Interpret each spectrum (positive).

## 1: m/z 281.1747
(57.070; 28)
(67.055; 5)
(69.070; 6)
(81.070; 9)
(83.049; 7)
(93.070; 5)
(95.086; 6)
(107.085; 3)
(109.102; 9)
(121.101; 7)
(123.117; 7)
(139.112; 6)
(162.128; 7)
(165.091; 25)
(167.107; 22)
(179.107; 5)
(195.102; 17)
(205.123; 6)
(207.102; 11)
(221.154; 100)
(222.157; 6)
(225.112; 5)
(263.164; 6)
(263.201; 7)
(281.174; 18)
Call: C16H25O4+; most likely C16H24O4 as [M+H]+. No structure assigned. Confidence 0.80. Observed at 205 s.
Assigned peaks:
  m/z 57.070 C4H9+
  m/z 67.055 C5H7+
  m/z 69.070 C5H9+
  m/z 81.070 C6H9+
  m/z 83.049 C5H7O+ loss of C11H18O3
  m/z 93.070 C7H9+ loss of C9H16O4
  m/z 95.086 C7H11+ loss of C9H14O4
  m/z 109.102 C8H13+ loss of C8H12O4
  m/z 121.101 C9H13+ loss of C7H12O4
  m/z 123.117 C9H15+ loss of C7H10O4
  m/z 139.112 C9H15O+ loss of C7H10O3
  m/z 165.091 C10H13O2+ loss of C6H12O2
  m/z 167.107 C10H15O2+ loss of C6H10O2
  m/z 179.107 C11H15O2+ loss of C5H10O2
  m/z 195.102 C11H15O3+ loss of C5H10O
  m/z 205.123 C13H17O2+ loss of C3H8O2
  m/z 207.102 C12H15O3+ loss of C4H10O
  m/z 221.154 C14H21O2+ loss of C2H4O2
  m/z 225.112 C12H17O4+ loss of C4H8
  m/z 263.164 C16H23O3+ loss of H2O
  m/z 281.174 precursor

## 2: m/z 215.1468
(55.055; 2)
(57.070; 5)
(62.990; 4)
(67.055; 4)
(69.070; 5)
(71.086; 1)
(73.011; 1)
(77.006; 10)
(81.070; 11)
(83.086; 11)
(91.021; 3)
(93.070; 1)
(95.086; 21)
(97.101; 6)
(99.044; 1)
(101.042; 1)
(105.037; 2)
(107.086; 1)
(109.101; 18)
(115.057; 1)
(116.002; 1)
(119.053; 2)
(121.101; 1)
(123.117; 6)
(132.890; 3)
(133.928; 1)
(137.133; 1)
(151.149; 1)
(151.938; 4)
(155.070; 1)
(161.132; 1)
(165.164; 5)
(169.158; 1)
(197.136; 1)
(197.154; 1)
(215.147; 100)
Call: Best ion formula, uncertain: C12H23OS+. Confidence 0.65. Observed at 206 s.
Assigned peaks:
  m/z 55.055 C4H7+ loss of C8H16OS
  m/z 57.070 C4H9+ loss of C8H14OS
  m/z 62.990 CH3OS+ loss of C11H20
  m/z 67.055 C5H7+ loss of C7H16OS
  m/z 69.070 C5H9+ loss of C7H14OS
  m/z 77.006 C2H5OS+ loss of C10H18
  m/z 81.070 C6H9+ loss of C6H14OS
  m/z 83.086 C6H11+ loss of C6H12OS
  m/z 91.021 C3H7OS+ loss of C9H16
  m/z 95.086 C7H11+ loss of C5H12OS
  m/z 97.101 C7H13+ loss of C5H10OS
  m/z 105.037 C4H9OS+ loss of C8H14
  m/z 107.086 C8H11+ loss of C4H12OS
  m/z 109.101 C8H13+ loss of C4H10OS
  m/z 115.057 C6H11S+ loss of C6H12O
  m/z 119.053 C5H11OS+ loss of C7H12
  m/z 123.117 C9H15+ loss of C3H8OS
  m/z 137.133 C10H17+ loss of C2H6OS
  m/z 151.149 C11H19+ loss of CH4OS
  m/z 161.132 C12H17+ loss of H6OS
  m/z 165.164 C12H21+ loss of H2OS
  m/z 169.158 C11H21O+ loss of CH2S
  m/z 215.147 precursor

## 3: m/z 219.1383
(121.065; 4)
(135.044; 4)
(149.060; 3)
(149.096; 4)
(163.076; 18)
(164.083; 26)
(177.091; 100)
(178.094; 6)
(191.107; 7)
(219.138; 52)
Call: Ion formula C14H19O2+; adduct and structure open. Confidence 0.99. Observed at 206 s.
Assigned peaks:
  m/z 121.065 C8H9O+ loss of C6H10O
  m/z 149.096 C10H13O+ loss of C4H6O
  m/z 163.076 C10H11O2+ loss of C4H8
  m/z 164.083 C10H12O2+•
  m/z 177.091 C11H13O2+ loss of C3H6
  m/z 191.107 C12H15O2+ loss of C2H4
  m/z 219.138 precursor

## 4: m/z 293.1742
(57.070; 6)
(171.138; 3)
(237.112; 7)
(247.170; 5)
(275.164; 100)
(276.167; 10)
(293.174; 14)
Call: C17H25O4+; most likely C17H24O4 as [M+H]+. No structure assigned. Confidence 0.96. Observed at 208 s.
Assigned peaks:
  m/z 57.070 C4H9+
  m/z 237.112 C13H17O4+ loss of C4H8
  m/z 247.170 C16H23O2+ loss of CH2O2
  m/z 275.164 C17H23O3+ loss of H2O
  m/z 293.174 precursor
Chance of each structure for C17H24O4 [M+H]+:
  30% CC1(C)CC(=O)C(CC2C(=O)CC(C)(C)CC2=O)C(=O)C1
  3% CC(C)(C)C1=CC(=O)C(C(C)(C)CCCC(=O)O)=CC1=O
  67% not listed

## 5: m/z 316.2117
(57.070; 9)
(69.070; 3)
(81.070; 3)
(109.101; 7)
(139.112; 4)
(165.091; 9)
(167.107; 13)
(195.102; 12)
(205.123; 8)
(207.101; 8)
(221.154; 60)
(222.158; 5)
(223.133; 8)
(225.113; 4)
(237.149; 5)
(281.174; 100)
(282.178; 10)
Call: C16H30NO5+; most likely C16H26O5 as [M+NH4]+. No structure assigned. Confidence 0.98. Observed at 217 s.
Assigned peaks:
  m/z 57.070 C4H9+
  m/z 109.101 C8H13+
  m/z 165.091 C10H13O2+ loss of C6H17NO3
  m/z 167.107 C10H15O2+ loss of C6H15NO3
  m/z 205.123 C13H17O2+ loss of C3H13NO3
  m/z 221.154 C14H21O2+ loss of C2H9NO3
  m/z 223.133 C13H19O3+ loss of C3H11NO2
  m/z 237.149 C14H21O3+ loss of C2H9NO2
  m/z 281.174 C16H25O4+ loss of H2O + NH3

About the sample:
Source given for the study: environmental samples
Acquired on: Q Exactive
Study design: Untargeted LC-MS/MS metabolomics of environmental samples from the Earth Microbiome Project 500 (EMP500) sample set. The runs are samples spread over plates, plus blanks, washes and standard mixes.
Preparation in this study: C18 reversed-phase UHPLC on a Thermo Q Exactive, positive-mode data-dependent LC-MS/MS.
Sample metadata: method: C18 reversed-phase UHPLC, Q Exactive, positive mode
Data set: EMP 500 Metabolomics
Tags: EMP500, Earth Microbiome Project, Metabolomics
